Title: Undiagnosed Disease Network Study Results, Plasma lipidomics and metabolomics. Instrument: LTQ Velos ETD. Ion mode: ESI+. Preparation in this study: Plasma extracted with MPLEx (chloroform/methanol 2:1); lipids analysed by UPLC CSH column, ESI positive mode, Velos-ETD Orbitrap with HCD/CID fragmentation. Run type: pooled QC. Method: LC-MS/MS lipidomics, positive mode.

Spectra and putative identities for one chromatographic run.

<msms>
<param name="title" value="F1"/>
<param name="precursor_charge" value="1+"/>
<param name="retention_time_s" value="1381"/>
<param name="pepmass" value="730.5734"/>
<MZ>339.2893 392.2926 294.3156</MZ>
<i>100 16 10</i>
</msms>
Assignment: The ion is C41H81NO7P+. Class: Glycerophospholipids. Estimated probability 1.00.
Peak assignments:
- 294.3156 C20H40N+
- 339.2893 C21H39O3+
- 392.2926 C20H43NO4P+

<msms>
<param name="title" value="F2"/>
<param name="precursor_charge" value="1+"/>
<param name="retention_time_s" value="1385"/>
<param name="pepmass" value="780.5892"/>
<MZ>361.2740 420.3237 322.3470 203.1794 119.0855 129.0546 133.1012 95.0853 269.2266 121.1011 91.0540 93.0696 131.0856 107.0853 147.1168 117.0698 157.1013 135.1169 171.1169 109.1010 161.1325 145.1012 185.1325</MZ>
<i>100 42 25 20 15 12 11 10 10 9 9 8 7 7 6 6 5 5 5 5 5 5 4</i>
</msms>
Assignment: The ion is C45H83NO7P+. Class: Glycerophospholipids. Estimated probability 1.00.
Peak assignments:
- 91.0540 C7H7+
- 93.0696 C7H9+
- 95.0853 C7H11+
- 107.0853 C8H11+
- 109.1010 C8H13+
- 117.0698 C9H9+
- 119.0855 C9H11+
- 121.1011 C9H13+
- 129.0546 C6H9O3+
- 131.0856 C10H11+
- 133.1012 C10H13+
- 135.1169 C10H15+
- 145.1012 C11H13+
- 147.1168 C11H15+
- 157.1013 C12H13+
- 161.1325 C12H17+
- 171.1169 C13H15+
- 185.1325 C14H17+
- 203.1794 C15H23+
- 269.2266 C20H29+
- 322.3470 C22H44N+
- 361.2740 C23H37O3+
- 420.3237 C22H47NO4P+

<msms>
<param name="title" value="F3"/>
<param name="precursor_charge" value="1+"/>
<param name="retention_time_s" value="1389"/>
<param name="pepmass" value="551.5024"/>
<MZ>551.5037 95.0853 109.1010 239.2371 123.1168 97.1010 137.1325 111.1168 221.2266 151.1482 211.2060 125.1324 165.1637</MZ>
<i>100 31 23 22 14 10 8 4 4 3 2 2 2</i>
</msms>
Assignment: The ion is C35H67O4+. Class: Glycerolipids. Estimated probability 1.00.
Peak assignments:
- 95.0853 C7H11+
- 97.1010 C7H13+
- 109.1010 C8H13+
- 111.1168 C8H15+
- 123.1168 C9H15+
- 125.1324 C9H17+
- 137.1325 C10H17+
- 151.1482 C11H19+
- 165.1637 C12H21+
- 211.2060 C14H27O+
- 221.2266 C16H29+
- 239.2371 C16H31O+
- 551.5037 C35H67O4+ precursor

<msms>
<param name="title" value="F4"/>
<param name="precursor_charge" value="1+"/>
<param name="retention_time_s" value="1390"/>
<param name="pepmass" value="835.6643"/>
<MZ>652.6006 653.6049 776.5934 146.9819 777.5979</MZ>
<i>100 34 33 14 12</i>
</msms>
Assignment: Likely formula C47H93N2O6P ([M+Na]+, ion C47H93N2NaO6P+). Class: Sphingolipids. Estimated probability 0.95.
Peak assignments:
- 146.9819 C2H5NaO4P+
- 776.5934 C44H84NNaO6P+

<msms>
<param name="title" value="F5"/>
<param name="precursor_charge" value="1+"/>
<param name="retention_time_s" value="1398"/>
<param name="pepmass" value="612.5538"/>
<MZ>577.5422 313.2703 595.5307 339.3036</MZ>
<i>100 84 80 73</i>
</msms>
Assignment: The ion is C37H74NO5+. Class: Glycerolipids. Estimated probability 0.95.
Peak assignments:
- 595.5307 C37H71O5+

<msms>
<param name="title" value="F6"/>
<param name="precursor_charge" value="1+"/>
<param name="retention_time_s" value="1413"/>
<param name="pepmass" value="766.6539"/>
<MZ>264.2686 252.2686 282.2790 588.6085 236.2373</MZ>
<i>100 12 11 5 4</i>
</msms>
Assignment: Likely formula C46H89NO8 ([M+H-H2O]+, ion C46H88NO7+). Class: Sphingolipids. Estimated probability 0.99.
Peak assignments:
- 236.2373 C16H30N+
- 252.2686 C17H34N+
- 264.2686 C18H34N+
- 282.2790 C18H36NO+
- 588.6085 C40H78NO+

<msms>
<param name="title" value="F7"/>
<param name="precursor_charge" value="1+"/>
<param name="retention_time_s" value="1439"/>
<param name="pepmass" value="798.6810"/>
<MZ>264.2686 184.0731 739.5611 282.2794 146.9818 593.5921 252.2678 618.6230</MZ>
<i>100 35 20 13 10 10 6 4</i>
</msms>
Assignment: Level 3: HexCer 18:1;O2/23:0 | C47H91NO8 | [M+H]+.
Peak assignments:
- 252.2678 C17H34N+
- 264.2686 C18H34N+
- 282.2794 C18H36NO+

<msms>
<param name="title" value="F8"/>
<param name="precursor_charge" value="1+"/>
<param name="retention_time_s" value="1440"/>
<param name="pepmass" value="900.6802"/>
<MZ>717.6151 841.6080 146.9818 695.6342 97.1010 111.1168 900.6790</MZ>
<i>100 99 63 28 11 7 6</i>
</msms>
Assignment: Likely formula C52H96NO7P ([M+Na]+, ion C52H96NNaO7P+). Class: Glycerophospholipids. Estimated probability 0.96.
Peak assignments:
- 97.1010 C7H13+
- 111.1168 C8H15+
- 146.9818 C2H5NaO4P+
- 695.6342 C47H83O3+
- 841.6080 C49H87NaO7P+
- 900.6790 C52H96NNaO7P+ precursor

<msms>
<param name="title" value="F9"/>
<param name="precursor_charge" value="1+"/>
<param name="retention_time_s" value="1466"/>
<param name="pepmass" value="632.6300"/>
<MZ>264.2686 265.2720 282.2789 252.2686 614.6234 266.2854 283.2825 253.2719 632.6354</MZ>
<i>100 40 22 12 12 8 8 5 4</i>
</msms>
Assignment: Lipid: Cer 18:1;O2/24:0 (C42H83NO3, [M+H-H2O]+). Double-bond positions are not determined.
Peak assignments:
- 252.2686 C17H34N+
- 264.2686 C18H34N+
- 282.2789 C18H36NO+
- 614.6234 C42H80NO+
- 632.6354 C42H82NO2+ precursor

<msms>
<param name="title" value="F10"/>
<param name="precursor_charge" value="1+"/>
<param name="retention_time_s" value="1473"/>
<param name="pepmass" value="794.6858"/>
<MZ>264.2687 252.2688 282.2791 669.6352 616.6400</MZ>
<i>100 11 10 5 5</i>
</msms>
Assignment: Likely formula C48H93NO8 ([M+H-H2O]+, ion C48H92NO7+). Class: Sphingolipids. Estimated probability 0.98.
Peak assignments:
- 252.2688 C17H34N+
- 264.2687 C18H34N+
- 282.2791 C18H36NO+
- 616.6400 C42H82NO+

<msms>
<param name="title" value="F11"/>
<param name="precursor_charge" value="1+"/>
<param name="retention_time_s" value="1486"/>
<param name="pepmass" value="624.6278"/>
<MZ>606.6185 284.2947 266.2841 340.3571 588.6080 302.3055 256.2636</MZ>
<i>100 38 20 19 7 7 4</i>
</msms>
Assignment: C40H81NO3, seen as [M+H]+: Cer 40:0;O2.
Peak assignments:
- 256.2636 C16H34NO+
- 266.2841 C18H36N+
- 284.2947 C18H38NO+
- 302.3055 C18H40NO2+
- 340.3571 C22H46NO+
- 588.6080 C40H78NO+
- 606.6185 C40H80NO2+

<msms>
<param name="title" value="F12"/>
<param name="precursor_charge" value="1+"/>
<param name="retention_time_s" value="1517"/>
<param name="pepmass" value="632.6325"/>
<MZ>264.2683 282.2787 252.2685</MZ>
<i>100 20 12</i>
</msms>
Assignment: Lipid: Cer 18:1;O2/24:0 (C42H83NO3, [M+H-H2O]+).
Peak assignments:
- 252.2685 C17H34N+
- 264.2683 C18H34N+
- 282.2787 C18H36NO+

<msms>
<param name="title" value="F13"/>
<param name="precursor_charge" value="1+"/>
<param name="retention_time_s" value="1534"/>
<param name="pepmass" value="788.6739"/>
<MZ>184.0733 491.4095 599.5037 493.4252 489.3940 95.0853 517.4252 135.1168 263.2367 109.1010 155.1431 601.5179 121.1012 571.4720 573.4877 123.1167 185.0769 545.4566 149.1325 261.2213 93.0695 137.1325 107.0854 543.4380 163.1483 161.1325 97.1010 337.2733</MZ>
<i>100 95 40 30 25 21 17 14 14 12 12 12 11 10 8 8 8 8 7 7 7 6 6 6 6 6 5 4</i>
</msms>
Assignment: [M+NH4]+ of TG 46:4, C49H86O6 (rule-based lipid annotation).
Peak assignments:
- 93.0695 C7H9+
- 95.0853 C7H11+
- 97.1010 C7H13+
- 107.0854 C8H11+
- 109.1010 C8H13+
- 121.1012 C9H13+
- 123.1167 C9H15+
- 135.1168 C10H15+
- 137.1325 C10H17+
- 149.1325 C11H17+
- 155.1431 C10H19O+
- 161.1325 C12H17+
- 163.1483 C12H19+
- 261.2213 C18H29O+
- 263.2367 C18H31O+
- 337.2733 C21H37O3+
- 489.3940 C31H53O4+
- 491.4095 C31H55O4+
- 493.4252 C31H57O4+
- 517.4252 C33H57O4+
- 545.4566 C35H61O4+
- 571.4720 C37H63O4+
- 573.4877 C37H65O4+
- 599.5037 C39H67O4+
- 601.5179 C39H69O4+

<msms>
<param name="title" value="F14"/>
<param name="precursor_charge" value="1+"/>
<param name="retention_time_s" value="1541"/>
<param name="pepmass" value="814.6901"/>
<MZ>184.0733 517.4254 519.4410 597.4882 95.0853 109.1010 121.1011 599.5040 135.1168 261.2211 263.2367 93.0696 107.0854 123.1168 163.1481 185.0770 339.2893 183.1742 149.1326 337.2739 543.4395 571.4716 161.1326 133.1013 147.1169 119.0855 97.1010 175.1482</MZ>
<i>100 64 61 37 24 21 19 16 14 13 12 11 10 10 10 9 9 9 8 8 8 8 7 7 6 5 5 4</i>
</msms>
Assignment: [M+NH4]+ of TG 48:5, C51H88O6 (rule-based lipid annotation). Only the total of carbons and double bonds is known.
Peak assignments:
- 93.0696 C7H9+
- 95.0853 C7H11+
- 97.1010 C7H13+
- 107.0854 C8H11+
- 109.1010 C8H13+
- 119.0855 C9H11+
- 121.1011 C9H13+
- 123.1168 C9H15+
- 133.1013 C10H13+
- 135.1168 C10H15+
- 147.1169 C11H15+
- 149.1326 C11H17+
- 161.1326 C12H17+
- 163.1481 C12H19+
- 175.1482 C13H19+
- 183.1742 C12H23O+
- 261.2211 C18H29O+
- 263.2367 C18H31O+
- 337.2739 C21H37O3+
- 339.2893 C21H39O3+
- 517.4254 C33H57O4+
- 519.4410 C33H59O4+
- 543.4395 C35H59O4+
- 571.4716 C37H63O4+
- 597.4882 C39H65O4+
- 599.5040 C39H67O4+

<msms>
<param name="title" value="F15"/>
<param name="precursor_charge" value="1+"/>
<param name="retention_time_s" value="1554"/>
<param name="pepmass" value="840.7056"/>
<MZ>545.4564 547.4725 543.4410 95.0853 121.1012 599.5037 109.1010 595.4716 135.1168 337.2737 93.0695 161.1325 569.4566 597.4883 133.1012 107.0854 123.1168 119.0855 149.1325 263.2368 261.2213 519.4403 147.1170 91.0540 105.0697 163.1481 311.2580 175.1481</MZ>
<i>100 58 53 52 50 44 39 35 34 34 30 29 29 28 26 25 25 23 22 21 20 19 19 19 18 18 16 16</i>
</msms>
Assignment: Lipid: TG 50:6 (C53H90O6, [M+NH4]+).
Peak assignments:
- 91.0540 C7H7+
- 93.0695 C7H9+
- 95.0853 C7H11+
- 105.0697 C8H9+
- 107.0854 C8H11+
- 109.1010 C8H13+
- 119.0855 C9H11+
- 121.1012 C9H13+
- 123.1168 C9H15+
- 133.1012 C10H13+
- 135.1168 C10H15+
- 147.1170 C11H15+
- 149.1325 C11H17+
- 161.1325 C12H17+
- 163.1481 C12H19+
- 175.1481 C13H19+
- 261.2213 C18H29O+
- 263.2368 C18H31O+
- 311.2580 C19H35O3+
- 337.2737 C21H37O3+
- 519.4403 C33H59O4+
- 543.4410 C35H59O4+
- 545.4564 C35H61O4+
- 547.4725 C35H63O4+
- 569.4566 C37H61O4+
- 595.4716 C39H63O4+
- 597.4883 C39H65O4+
- 599.5037 C39H67O4+

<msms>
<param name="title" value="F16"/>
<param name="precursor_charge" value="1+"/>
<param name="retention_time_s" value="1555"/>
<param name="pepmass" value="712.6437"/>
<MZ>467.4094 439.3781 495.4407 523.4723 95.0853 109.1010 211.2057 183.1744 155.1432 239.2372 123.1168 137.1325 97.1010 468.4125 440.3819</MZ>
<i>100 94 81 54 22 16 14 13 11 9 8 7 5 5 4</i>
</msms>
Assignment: triacylglycerol; TG 40:0; C43H82O6; [M+NH4]+.
Peak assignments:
- 95.0853 C7H11+
- 97.1010 C7H13+
- 109.1010 C8H13+
- 123.1168 C9H15+
- 137.1325 C10H17+
- 155.1432 C10H19O+
- 183.1744 C12H23O+
- 211.2057 C14H27O+
- 239.2372 C16H31O+
- 439.3781 C27H51O4+
- 467.4094 C29H55O4+
- 495.4407 C31H59O4+
- 523.4723 C33H63O4+

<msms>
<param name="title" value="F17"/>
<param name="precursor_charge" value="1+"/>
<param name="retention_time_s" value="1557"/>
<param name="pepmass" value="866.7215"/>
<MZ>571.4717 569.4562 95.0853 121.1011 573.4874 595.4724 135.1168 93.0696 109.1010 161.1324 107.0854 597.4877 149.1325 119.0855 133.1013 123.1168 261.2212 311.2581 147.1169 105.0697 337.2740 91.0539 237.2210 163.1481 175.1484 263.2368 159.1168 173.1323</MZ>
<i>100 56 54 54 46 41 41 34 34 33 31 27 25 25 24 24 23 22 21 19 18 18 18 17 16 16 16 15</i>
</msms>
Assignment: Lipid: TG 52:7 (C55H92O6, [M+NH4]+).
Peak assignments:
- 91.0539 C7H7+
- 93.0696 C7H9+
- 95.0853 C7H11+
- 105.0697 C8H9+
- 107.0854 C8H11+
- 109.1010 C8H13+
- 119.0855 C9H11+
- 121.1011 C9H13+
- 123.1168 C9H15+
- 133.1013 C10H13+
- 135.1168 C10H15+
- 147.1169 C11H15+
- 149.1325 C11H17+
- 159.1168 C12H15+
- 161.1324 C12H17+
- 163.1481 C12H19+
- 173.1323 C13H17+
- 175.1484 C13H19+
- 237.2210 C16H29O+
- 261.2212 C18H29O+
- 263.2368 C18H31O+
- 311.2581 C19H35O3+
- 337.2740 C21H37O3+
- 569.4562 C37H61O4+
- 571.4717 C37H63O4+
- 573.4874 C37H65O4+
- 595.4724 C39H63O4+
- 597.4877 C39H65O4+

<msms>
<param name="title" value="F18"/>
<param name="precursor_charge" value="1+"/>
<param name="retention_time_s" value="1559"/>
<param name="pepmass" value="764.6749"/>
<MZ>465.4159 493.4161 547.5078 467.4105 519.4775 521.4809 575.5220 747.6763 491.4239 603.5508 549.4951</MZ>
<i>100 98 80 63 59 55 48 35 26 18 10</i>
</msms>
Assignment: The ion is C47H90NO6+. Estimated probability 1.00.
Peak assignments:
- 467.4105 C29H55O4+
- 519.4775 C34H63O3+
- 547.5078 C36H67O3+
- 575.5220 C34H71O6+

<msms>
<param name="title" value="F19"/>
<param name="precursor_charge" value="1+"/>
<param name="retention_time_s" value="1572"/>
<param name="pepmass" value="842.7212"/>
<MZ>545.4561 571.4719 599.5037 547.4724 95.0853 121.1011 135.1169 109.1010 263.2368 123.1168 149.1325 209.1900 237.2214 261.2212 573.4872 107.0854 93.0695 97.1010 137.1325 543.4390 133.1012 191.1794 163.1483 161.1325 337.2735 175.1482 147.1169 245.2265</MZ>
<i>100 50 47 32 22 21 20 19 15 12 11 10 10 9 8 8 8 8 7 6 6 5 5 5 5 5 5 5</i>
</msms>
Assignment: Level 3: TG 50:5 | C53H92O6 | [M+NH4]+.
Peak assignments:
- 93.0695 C7H9+
- 95.0853 C7H11+
- 97.1010 C7H13+
- 107.0854 C8H11+
- 109.1010 C8H13+
- 121.1011 C9H13+
- 123.1168 C9H15+
- 133.1012 C10H13+
- 135.1169 C10H15+
- 137.1325 C10H17+
- 147.1169 C11H15+
- 149.1325 C11H17+
- 161.1325 C12H17+
- 163.1483 C12H19+
- 175.1482 C13H19+
- 191.1794 C14H23+
- 209.1900 C14H25O+
- 237.2214 C16H29O+
- 245.2265 C18H29+
- 261.2212 C18H29O+
- 263.2368 C18H31O+
- 337.2735 C21H37O3+
- 543.4390 C35H59O4+
- 545.4561 C35H61O4+
- 547.4724 C35H63O4+
- 571.4719 C37H63O4+
- 573.4872 C37H65O4+
- 599.5037 C39H67O4+

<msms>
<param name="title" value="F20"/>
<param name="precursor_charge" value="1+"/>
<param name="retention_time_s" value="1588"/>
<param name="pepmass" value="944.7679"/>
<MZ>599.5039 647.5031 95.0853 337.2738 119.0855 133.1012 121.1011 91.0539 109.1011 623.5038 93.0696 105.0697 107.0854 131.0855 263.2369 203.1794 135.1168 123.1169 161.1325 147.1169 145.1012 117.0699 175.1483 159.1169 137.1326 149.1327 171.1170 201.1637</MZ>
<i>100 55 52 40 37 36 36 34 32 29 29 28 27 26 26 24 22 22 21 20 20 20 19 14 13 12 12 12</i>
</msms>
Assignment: Level 3: TG 58:10 | C61H98O6 | [M+NH4]+.
Peak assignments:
- 91.0539 C7H7+
- 93.0696 C7H9+
- 95.0853 C7H11+
- 105.0697 C8H9+
- 107.0854 C8H11+
- 109.1011 C8H13+
- 117.0699 C9H9+
- 119.0855 C9H11+
- 121.1011 C9H13+
- 123.1169 C9H15+
- 131.0855 C10H11+
- 133.1012 C10H13+
- 135.1168 C10H15+
- 137.1326 C10H17+
- 145.1012 C11H13+
- 147.1169 C11H15+
- 149.1327 C11H17+
- 159.1169 C12H15+
- 161.1325 C12H17+
- 171.1170 C13H15+
- 175.1483 C13H19+
- 201.1637 C15H21+
- 203.1794 C15H23+
- 263.2369 C18H31O+
- 337.2738 C21H37O3+
- 599.5039 C39H67O4+
- 623.5038 C41H67O4+
- 647.5031 C43H67O4+

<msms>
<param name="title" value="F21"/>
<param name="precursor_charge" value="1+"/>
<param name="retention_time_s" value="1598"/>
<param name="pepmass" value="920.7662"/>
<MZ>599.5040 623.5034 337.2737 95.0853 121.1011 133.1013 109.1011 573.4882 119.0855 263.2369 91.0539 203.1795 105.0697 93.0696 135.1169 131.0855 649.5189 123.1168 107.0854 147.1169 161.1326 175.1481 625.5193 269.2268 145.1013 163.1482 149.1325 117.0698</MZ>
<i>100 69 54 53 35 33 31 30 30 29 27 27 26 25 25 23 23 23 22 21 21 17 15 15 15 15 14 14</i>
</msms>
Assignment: Lipid: TG 56:8 (C59H98O6, [M+NH4]+).
Peak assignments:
- 91.0539 C7H7+
- 93.0696 C7H9+
- 95.0853 C7H11+
- 105.0697 C8H9+
- 107.0854 C8H11+
- 109.1011 C8H13+
- 117.0698 C9H9+
- 119.0855 C9H11+
- 121.1011 C9H13+
- 123.1168 C9H15+
- 131.0855 C10H11+
- 133.1013 C10H13+
- 135.1169 C10H15+
- 145.1013 C11H13+
- 147.1169 C11H15+
- 149.1325 C11H17+
- 161.1326 C12H17+
- 163.1482 C12H19+
- 175.1481 C13H19+
- 203.1795 C15H23+
- 263.2369 C18H31O+
- 269.2268 C20H29+
- 337.2737 C21H37O3+
- 573.4882 C37H65O4+
- 599.5040 C39H67O4+
- 623.5034 C41H67O4+
- 625.5193 C41H69O4+
- 649.5189 C43H69O4+

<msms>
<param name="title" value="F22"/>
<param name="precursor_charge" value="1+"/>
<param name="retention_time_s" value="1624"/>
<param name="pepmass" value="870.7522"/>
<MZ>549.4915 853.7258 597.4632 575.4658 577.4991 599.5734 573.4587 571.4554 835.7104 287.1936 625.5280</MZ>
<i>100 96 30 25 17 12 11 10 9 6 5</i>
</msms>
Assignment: The ion is C55H100NO6+. Estimated probability 1.00.
Peak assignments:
- 549.4915 C38H63NO+•
- 575.4658 C36H63O5+
- 853.7258 C55H97O6+
